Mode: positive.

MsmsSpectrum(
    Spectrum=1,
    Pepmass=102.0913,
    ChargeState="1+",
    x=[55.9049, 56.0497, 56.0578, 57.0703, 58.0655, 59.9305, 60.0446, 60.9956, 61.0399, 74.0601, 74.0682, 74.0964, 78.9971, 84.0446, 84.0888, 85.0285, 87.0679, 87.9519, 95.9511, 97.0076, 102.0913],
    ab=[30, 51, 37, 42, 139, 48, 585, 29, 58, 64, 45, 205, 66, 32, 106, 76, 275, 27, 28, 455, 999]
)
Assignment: Composition C5H12NO+; not identified further. Estimated probability 1.00. RT 3 s.
Annotated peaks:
102.0913 C5H12NO+ (precursor)
74.0964 C4H12N+ loss of CO
74.0601 C3H8NO+ loss of C2H4
60.0446 C2H6NO+ loss of C3H6
58.0655 C3H8N+ loss of C2H4O
57.0703 C4H9+ loss of CH3NO
56.0497 C3H6N+ loss of C2H6O

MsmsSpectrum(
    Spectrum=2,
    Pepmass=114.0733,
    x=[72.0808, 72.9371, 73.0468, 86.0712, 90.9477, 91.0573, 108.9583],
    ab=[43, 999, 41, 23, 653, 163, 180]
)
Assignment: Unassigned. RT 8 s.

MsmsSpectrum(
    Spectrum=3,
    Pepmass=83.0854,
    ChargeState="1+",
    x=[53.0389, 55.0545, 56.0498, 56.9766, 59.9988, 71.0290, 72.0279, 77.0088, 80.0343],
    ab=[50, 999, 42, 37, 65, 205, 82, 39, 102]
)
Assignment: Composition C6H11+; not identified further. Estimated probability 1.00. RT 13 s.
Chance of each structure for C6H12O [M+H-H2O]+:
3-Hexen-1-ol, CCC=CCCO (0.23)
1-hexen-3-ol, C=CC(O)CCC (0.08)
Cyclohexanol, OC1CCCCC1 (0.06)
something else (0.63)
Annotated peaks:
55.0545 C4H7+ loss of C2H4
53.0389 C4H5+ loss of C2H6

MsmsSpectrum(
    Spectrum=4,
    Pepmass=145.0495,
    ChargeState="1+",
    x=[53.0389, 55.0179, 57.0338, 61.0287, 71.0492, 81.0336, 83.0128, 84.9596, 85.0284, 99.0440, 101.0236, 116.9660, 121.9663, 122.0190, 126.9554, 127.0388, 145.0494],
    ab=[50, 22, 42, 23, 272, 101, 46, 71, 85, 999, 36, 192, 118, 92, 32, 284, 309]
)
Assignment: Composition C6H9O4+; not identified further. Estimated probability 1.00. RT 19 s.
Annotated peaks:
145.0494 C6H9O4+ (precursor)
127.0388 C6H7O3+ loss of H2O
99.0440 C5H7O2+ loss of CH2O2
85.0284 C4H5O2+ loss of C2H4O2
83.0128 C4H3O2+ loss of C2H6O2
81.0336 C5H5O+ loss of CH2O2 + H2O
71.0492 C4H7O+ loss of C2H2O3
57.0338 C3H5O+ loss of C3H4O3
53.0389 C4H5+ loss of C2H4O4

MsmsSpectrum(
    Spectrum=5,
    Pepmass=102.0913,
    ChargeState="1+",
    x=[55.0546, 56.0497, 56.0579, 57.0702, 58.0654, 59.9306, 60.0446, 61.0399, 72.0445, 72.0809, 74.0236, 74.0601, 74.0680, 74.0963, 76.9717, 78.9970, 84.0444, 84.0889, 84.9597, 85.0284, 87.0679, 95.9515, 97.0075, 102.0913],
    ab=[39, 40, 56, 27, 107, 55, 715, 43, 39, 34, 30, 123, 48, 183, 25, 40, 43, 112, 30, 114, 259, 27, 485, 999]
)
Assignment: Composition C5H12NO+; not identified further. Estimated probability 1.00. RT 62 s.
Annotated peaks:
102.0913 C5H12NO+ (precursor)
74.0963 C4H12N+ loss of CO
74.0601 C3H8NO+ loss of C2H4
72.0809 C4H10N+ loss of CH2O
72.0445 C3H6NO+ loss of C2H6
60.0446 C2H6NO+ loss of C3H6
58.0654 C3H8N+ loss of C2H4O
56.0497 C3H6N+ loss of C2H6O
55.0546 C4H7+ loss of CH5NO

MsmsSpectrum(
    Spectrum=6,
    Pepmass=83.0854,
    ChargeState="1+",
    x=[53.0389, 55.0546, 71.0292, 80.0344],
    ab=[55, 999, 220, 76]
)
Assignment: Composition C6H11+; not identified further. Estimated probability 1.00. RT 63 s.
Chance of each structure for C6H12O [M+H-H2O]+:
3-Hexen-1-ol, CCC=CCCO (0.23)
1-hexen-3-ol, C=CC(O)CCC (0.08)
Cyclohexanol, OC1CCCCC1 (0.06)
something else (0.63)
Annotated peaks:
55.0546 C4H7+ loss of C2H4
53.0389 C4H5+ loss of C2H6

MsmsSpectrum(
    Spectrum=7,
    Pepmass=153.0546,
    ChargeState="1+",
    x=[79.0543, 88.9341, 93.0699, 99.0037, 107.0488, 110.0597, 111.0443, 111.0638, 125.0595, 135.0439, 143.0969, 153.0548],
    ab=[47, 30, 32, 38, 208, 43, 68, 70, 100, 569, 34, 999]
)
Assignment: Ion C8H9O3+, likely [M+H]+ of C8H8O3; structure open. Estimated probability 0.91. RT 64 s.
Chance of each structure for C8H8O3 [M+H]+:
3-Methylsalicylic acid, Cc1cccc(C(=O)O)c1O (0.09)
4-Methylsalicylic acid, Cc1ccc(C(=O)O)c(O)c1 (0.04)
something else (0.87)
Annotated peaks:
153.0548 C8H9O3+ (precursor)
135.0439 C8H7O2+ loss of H2O
125.0595 C7H9O2+ loss of CO
111.0443 C6H7O2+ loss of C2H2O
107.0488 C7H7O+ loss of CH2O2
79.0543 C6H7+ loss of C2H2O3

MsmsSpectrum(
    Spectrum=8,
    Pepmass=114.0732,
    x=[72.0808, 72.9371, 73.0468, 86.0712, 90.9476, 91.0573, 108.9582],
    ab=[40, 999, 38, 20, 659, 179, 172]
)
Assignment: Unassigned. RT 65 s.

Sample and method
Organism: Homo sapiens
Run details: material: vaginal fluid; method: LC-MS/MS positive, data-dependent MS2 setting IE1
Dataset: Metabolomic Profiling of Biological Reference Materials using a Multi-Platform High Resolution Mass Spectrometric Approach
